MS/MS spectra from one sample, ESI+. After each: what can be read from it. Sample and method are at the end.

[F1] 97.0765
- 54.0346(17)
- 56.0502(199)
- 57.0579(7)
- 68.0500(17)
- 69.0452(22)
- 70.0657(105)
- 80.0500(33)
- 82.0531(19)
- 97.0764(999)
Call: Ion formula C5H9N2+; adduct and structure open. Observed at 9.4 min.
Fragment ions: 97.0764 = C5H9N2+ precursor; 80.0500 = C5H6N+ loss of NH3; 70.0657 = C4H8N+ loss of HCN; 69.0452 = C3H5N2+ loss of C2H4; 68.0500 = C4H6N+ loss of CH3N; 56.0502 = C3H6N+ loss of C2H3N; 54.0346 = C3H4N+ loss of C2H5N

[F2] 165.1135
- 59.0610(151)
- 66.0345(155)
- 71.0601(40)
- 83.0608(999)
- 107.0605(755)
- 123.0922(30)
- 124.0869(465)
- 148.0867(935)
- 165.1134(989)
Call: Ion formula C8H13N4+; adduct and structure open. Observed at 9.0 min.
Fragment ions: 165.1134 = C8H13N4+ precursor; 148.0867 = C8H10N3+ loss of NH3; 124.0869 = C6H10N3+ loss of C2H3N; 107.0605 = C6H7N2+ loss of C2H6N2; 83.0608 = C4H7N2+ loss of C4H6N2; 66.0345 = C4H4N+ loss of C4H9N3; 59.0610 = C2H7N2+ loss of C6H6N2

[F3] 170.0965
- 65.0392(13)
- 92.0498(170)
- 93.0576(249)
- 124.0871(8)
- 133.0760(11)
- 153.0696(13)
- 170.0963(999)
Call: Ion formula C12H12N+; adduct and structure open. Class: Benzene and substituted derivatives. Observed at 9.4 min.
Fragment ions: 170.0963 = C12H12N+ precursor; 153.0696 = C12H9+ loss of NH3; 93.0576 = C6H7N+•; 92.0498 = C6H6N+ loss of C6H6; 65.0392 = C5H5+ loss of C7H7N

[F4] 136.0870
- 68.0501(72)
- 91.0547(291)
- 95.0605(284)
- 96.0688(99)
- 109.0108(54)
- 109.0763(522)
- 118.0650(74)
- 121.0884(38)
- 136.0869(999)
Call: Ion formula C7H10N3+; adduct and structure open. Observed at 9.1 min.
Fragment ions: 136.0869 = C7H10N3+ precursor; 109.0763 = C6H9N2+ loss of HCN; 95.0605 = C5H7N2+ loss of C2H3N; 68.0501 = C4H6N+ loss of C3H4N2

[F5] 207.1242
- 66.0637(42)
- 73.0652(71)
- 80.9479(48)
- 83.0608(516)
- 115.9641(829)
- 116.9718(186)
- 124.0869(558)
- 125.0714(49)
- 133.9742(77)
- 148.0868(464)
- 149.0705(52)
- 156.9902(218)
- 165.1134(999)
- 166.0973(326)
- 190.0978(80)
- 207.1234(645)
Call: Ion formula C10H15N4O+; adduct and structure open. Observed at 9.2 min.
Fragment ions: 207.1234 = C10H15N4O+ precursor; 190.0978 = C10H12N3O+ loss of NH3; 166.0973 = C8H12N3O+ loss of C2H3N; 165.1134 = C8H13N4+ loss of C2H2O; 149.0705 = C8H9N2O+ loss of C2H6N2; 148.0868 = C8H10N3+ loss of C2H5NO; 125.0714 = C6H9N2O+ loss of C4H6N2; 124.0869 = C6H10N3+ loss of C4H5NO; 83.0608 = C4H7N2+ loss of C6H8N2O; 73.0652 = C4H9O+ loss of C6H6N4

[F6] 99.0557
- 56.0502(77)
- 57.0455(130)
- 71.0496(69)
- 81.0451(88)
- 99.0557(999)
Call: Ion C4H7N2O+, likely [M+H]+ of C4H6N2O; structure open. Observed at 8.8 min.
Fragment ions: 99.0557 = C4H7N2O+ precursor; 81.0451 = C4H5N2+ loss of H2O; 57.0455 = C2H5N2+ loss of C2H2O; 56.0502 = C3H6N+ loss of HNCO

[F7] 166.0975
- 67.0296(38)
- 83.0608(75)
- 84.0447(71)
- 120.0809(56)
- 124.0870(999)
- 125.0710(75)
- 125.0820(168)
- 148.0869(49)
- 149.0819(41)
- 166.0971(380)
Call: Ion C8H12N3O+, likely [M+H]+ of C8H11N3O; structure open. Observed at 9.0 min.
Candidates for C8H11N3O [M+H]+, with the chance of each: N-(2,5-dimethylpyrimidin-4-yl)acetamide, CC(=O)Nc1nc(C)ncc1C (in silico) (0.09); CC(=O)Nc1cnc(C)nc1C (in silico) (0.04); CC(=O)Nc1nc(C)cnc1C (in silico) (0.04); none of these (0.83)
Fragment ions: 166.0971 = C8H12N3O+ precursor; 148.0869 = C8H10N3+ loss of H2O; 125.0710 = C6H9N2O+ loss of C2H3N; 124.0870 = C6H10N3+ loss of C2H2O; 84.0447 = C4H6NO+ loss of C4H6N2; 83.0608 = C4H7N2+ loss of C4H5NO

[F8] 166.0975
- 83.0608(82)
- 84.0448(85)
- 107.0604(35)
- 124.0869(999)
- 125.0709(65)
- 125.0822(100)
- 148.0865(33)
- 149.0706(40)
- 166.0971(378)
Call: Ion formula C8H12N3O+; adduct and structure open. Observed at 9.5 min.
Fragment ions: 166.0971 = C8H12N3O+ precursor; 149.0706 = C8H9N2O+ loss of NH3; 125.0709 = C6H9N2O+ loss of C2H3N; 124.0869 = C6H10N3+ loss of C2H2O; 84.0448 = C4H6NO+ loss of C4H6N2; 83.0608 = C4H7N2+ loss of C4H5NO

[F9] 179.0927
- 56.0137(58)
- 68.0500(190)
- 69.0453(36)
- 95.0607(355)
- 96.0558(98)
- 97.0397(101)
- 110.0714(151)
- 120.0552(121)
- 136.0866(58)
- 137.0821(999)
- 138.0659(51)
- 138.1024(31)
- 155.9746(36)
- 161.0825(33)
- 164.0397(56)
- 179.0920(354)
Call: Ion formula C8H11N4O+; adduct and structure open. Observed at 9.5 min.
Fragment ions: 179.0920 = C8H11N4O+ precursor; 138.0659 = C6H8N3O+ loss of C2H3N; 137.0821 = C6H9N4+ loss of C2H2O; 136.0866 = C7H10N3+ loss of HNCO; 120.0552 = C6H6N3+ loss of C2H5NO; 110.0714 = C5H8N3+ loss of C3H3NO; 97.0397 = C4H5N2O+ loss of C4H6N2; 96.0558 = C4H6N3+ loss of C4H5NO; 95.0607 = C5H7N2+ loss of C3H4N2O; 68.0500 = C4H6N+ loss of C4H5N3O; 56.0137 = C2H2NO+ loss of C6H9N3

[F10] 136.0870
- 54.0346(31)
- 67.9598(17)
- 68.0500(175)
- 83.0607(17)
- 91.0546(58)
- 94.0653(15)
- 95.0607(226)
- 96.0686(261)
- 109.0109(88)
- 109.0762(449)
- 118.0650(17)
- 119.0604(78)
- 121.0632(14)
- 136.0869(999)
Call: Ion formula C7H10N3+; adduct and structure open. Observed at 9.5 min.
Fragment ions: 136.0869 = C7H10N3+ precursor; 119.0604 = C7H7N2+ loss of NH3; 109.0762 = C6H9N2+ loss of HCN; 95.0607 = C5H7N2+ loss of C2H3N; 68.0500 = C4H6N+ loss of C3H4N2; 54.0346 = C3H4N+ loss of C4H6N2

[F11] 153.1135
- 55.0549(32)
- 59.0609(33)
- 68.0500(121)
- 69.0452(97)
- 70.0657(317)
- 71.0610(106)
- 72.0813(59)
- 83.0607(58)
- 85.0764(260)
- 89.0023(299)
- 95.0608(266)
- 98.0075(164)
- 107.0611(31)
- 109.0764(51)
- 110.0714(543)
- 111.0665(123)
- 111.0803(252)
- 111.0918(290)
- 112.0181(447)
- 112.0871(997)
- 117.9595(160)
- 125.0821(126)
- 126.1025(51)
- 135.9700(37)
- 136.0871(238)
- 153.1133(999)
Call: Ion formula C7H13N4+; adduct and structure open. Observed at 9.5 min.
Fragment ions: 153.1133 = C7H13N4+ precursor; 136.0871 = C7H10N3+ loss of NH3; 126.1025 = C6H12N3+ loss of HCN; 125.0821 = C5H9N4+ loss of C2H4; 112.0871 = C5H10N3+ loss of C2H3N; 111.0918 = C6H11N2+ loss of CH2N2; 111.0665 = C4H7N4+ loss of C3H6; 110.0714 = C5H8N3+ loss of C2H5N; 109.0764 = C6H9N2+ loss of CH4N2; 95.0608 = C5H7N2+ loss of C2H6N2; 85.0764 = C4H9N2+ loss of C3H4N2; 83.0607 = C4H7N2+ loss of C3H6N2; 72.0813 = C4H10N+ loss of C3H3N3; 71.0610 = C3H7N2+ loss of C4H6N2; 70.0657 = C4H8N+ loss of C3H5N3; 69.0452 = C3H5N2+ loss of C4H8N2; 68.0500 = C4H6N+ loss of C3H7N3

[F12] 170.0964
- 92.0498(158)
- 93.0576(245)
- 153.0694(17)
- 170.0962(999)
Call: Ion formula C12H12N+; adduct and structure open. Class: Benzene and substituted derivatives. Observed at 9.2 min.
Fragment ions: 170.0962 = C12H12N+ precursor; 153.0694 = C12H9+ loss of NH3; 93.0576 = C6H7N+•; 92.0498 = C6H6N+ loss of C6H6

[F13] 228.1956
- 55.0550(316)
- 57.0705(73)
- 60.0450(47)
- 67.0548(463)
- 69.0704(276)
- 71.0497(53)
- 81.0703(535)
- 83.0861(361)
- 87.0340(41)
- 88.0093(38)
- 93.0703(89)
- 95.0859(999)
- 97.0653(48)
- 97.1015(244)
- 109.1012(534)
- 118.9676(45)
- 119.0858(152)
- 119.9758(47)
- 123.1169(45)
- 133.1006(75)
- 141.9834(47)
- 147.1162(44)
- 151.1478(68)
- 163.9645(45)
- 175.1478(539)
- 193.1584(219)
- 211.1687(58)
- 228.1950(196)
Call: Ion formula C13H26NO2+; adduct and structure open. Observed at 9.5 min.
Fragment ions: 228.1950 = C13H26NO2+ precursor; 211.1687 = C13H23O2+ loss of NH3; 193.1584 = C13H21O+ loss of H2O + NH3; 175.1478 = C13H19+ loss of 2 H2O + NH3; 151.1478 = C11H19+ loss of C2H7NO2; 147.1162 = C11H15+ loss of C2H11NO2; 133.1006 = C10H13+ loss of C3H13NO2; 123.1169 = C9H15+ loss of C4H11NO2; 119.0858 = C9H11+ loss of C4H15NO2; 109.1012 = C8H13+ loss of C5H13NO2; 97.1015 = C7H13+ loss of C6H13NO2; 97.0653 = C6H9O+ loss of C7H17NO; 95.0859 = C7H11+ loss of C6H15NO2; 93.0703 = C7H9+ loss of C6H17NO2; 83.0861 = C6H11+ loss of C7H15NO2; 81.0703 = C6H9+ loss of C7H17NO2; 71.0497 = C4H7O+ loss of C9H19NO; 69.0704 = C5H9+ loss of C8H17NO2; 67.0548 = C5H7+ loss of C8H19NO2; 60.0450 = C2H6NO+ loss of C11H20O; 57.0705 = C4H9+ loss of C9H17NO2; 55.0550 = C4H7+ loss of C9H19NO2

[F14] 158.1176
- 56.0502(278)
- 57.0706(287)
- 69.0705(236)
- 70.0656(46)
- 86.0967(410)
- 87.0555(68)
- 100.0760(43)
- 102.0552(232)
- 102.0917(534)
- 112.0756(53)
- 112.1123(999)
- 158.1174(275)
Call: Ion C8H16NO2+, likely [M+H]+ of C8H15NO2; structure open. Observed at 9.1 min.
Fragment ions: 158.1174 = C8H16NO2+ precursor; 112.1123 = C7H14N+ loss of CH2O2; 112.0756 = C6H10NO+ loss of C2H6O; 102.0917 = C5H12NO+ loss of C3H4O; 102.0552 = C4H8NO2+ loss of C4H8; 100.0760 = C5H10NO+ loss of C3H6O; 86.0967 = C5H12N+ loss of C3H4O2; 70.0656 = C4H8N+ loss of C4H8O2; 69.0705 = C5H9+ loss of C3H7NO2; 57.0706 = C4H9+ loss of C4H7NO2; 56.0502 = C3H6N+ loss of C5H10O2

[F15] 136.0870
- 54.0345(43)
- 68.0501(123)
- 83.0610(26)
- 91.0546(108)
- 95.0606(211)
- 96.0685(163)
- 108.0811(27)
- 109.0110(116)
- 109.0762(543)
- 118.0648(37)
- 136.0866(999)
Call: Ion formula C7H10N3+; adduct and structure open. Observed at 9.3 min.
Fragment ions: 136.0866 = C7H10N3+ precursor; 109.0762 = C6H9N2+ loss of HCN; 95.0606 = C5H7N2+ loss of C2H3N; 83.0610 = C4H7N2+ loss of C3H3N; 68.0501 = C4H6N+ loss of C3H4N2; 54.0345 = C3H4N+ loss of C4H6N2

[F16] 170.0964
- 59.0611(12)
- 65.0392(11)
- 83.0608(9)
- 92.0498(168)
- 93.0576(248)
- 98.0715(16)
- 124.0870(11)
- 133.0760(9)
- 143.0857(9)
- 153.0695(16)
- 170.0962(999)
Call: Ion formula C12H12N+; adduct and structure open. Class: Benzene and substituted derivatives. Observed at 9.5 min.
Fragment ions: 170.0962 = C12H12N+ precursor; 153.0695 = C12H9+ loss of NH3; 93.0576 = C6H7N+•; 92.0498 = C6H6N+ loss of C6H6; 65.0392 = C5H5+ loss of C7H7N

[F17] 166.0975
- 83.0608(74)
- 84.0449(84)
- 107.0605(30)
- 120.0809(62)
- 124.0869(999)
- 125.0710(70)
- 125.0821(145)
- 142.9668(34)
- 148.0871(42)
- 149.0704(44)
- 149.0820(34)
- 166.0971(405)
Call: Ion formula C8H12N3O+; adduct and structure open. Observed at 9.3 min.
Fragment ions: 166.0971 = C8H12N3O+ precursor; 149.0704 = C8H9N2O+ loss of NH3; 148.0871 = C8H10N3+ loss of H2O; 125.0710 = C6H9N2O+ loss of C2H3N; 124.0869 = C6H10N3+ loss of C2H2O; 84.0449 = C4H6NO+ loss of C4H6N2; 83.0608 = C4H7N2+ loss of C4H5NO

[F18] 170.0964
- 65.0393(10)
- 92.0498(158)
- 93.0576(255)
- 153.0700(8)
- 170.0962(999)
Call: Ion formula C12H12N+; adduct and structure open. Class: Benzene and substituted derivatives. Observed at 9.0 min.
Fragment ions: 170.0962 = C12H12N+ precursor; 93.0576 = C6H7N+•; 92.0498 = C6H6N+ loss of C6H6

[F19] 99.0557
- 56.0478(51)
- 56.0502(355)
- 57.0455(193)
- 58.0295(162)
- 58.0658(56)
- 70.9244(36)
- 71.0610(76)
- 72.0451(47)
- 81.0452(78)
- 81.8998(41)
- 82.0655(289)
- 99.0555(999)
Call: Ion formula C4H7N2O+; adduct and structure open. Observed at 8.9 min.
Fragment ions: 99.0555 = C4H7N2O+ precursor; 81.0452 = C4H5N2+ loss of H2O; 72.0451 = C3H6NO+ loss of HCN; 71.0610 = C3H7N2+ loss of CO; 58.0295 = C2H4NO+ loss of C2H3N; 57.0455 = C2H5N2+ loss of C2H2O; 56.0502 = C3H6N+ loss of HNCO

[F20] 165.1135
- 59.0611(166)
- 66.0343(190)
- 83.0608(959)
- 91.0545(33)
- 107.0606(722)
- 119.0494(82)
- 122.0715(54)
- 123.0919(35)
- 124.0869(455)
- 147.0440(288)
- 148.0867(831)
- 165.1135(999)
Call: Ion formula C8H13N4+; adduct and structure open. Observed at 9.2 min.
Fragment ions: 165.1135 = C8H13N4+ precursor; 148.0867 = C8H10N3+ loss of NH3; 124.0869 = C6H10N3+ loss of C2H3N; 122.0715 = C6H8N3+ loss of C2H5N; 107.0606 = C6H7N2+ loss of C2H6N2; 83.0608 = C4H7N2+ loss of C4H6N2; 66.0343 = C4H4N+ loss of C4H9N3; 59.0611 = C2H7N2+ loss of C6H6N2

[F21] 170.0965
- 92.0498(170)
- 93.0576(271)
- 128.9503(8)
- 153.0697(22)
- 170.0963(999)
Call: Ion formula C12H12N+; adduct and structure open. Class: Benzene and substituted derivatives. Observed at 8.8 min.
Fragment ions: 170.0963 = C12H12N+ precursor; 153.0697 = C12H9+ loss of NH3; 93.0576 = C6H7N+•; 92.0498 = C6H6N+ loss of C6H6

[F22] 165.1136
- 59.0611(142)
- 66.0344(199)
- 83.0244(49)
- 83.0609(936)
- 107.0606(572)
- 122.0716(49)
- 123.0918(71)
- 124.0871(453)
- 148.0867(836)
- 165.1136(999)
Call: Ion formula C8H13N4+; adduct and structure open. Observed at 9.4 min.
Fragment ions: 165.1136 = C8H13N4+ precursor; 148.0867 = C8H10N3+ loss of NH3; 124.0871 = C6H10N3+ loss of C2H3N; 123.0918 = C7H11N2+ loss of CH2N2; 122.0716 = C6H8N3+ loss of C2H5N; 107.0606 = C6H7N2+ loss of C2H6N2; 83.0609 = C4H7N2+ loss of C4H6N2; 66.0344 = C4H4N+ loss of C4H9N3; 59.0611 = C2H7N2+ loss of C6H6N2

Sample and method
Instrument: Q Exactive Plus
Preparation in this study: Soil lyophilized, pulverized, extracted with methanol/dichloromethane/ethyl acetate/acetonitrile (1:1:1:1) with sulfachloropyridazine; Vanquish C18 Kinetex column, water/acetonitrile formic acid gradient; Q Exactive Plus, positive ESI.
State: NC
Material: backyard soil
Method: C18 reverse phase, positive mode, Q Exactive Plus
Setting: city: Wilmington
Extract: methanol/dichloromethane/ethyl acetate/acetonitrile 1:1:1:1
Data set: Universtiy of Oklahoma USA soils 2019
MassIVE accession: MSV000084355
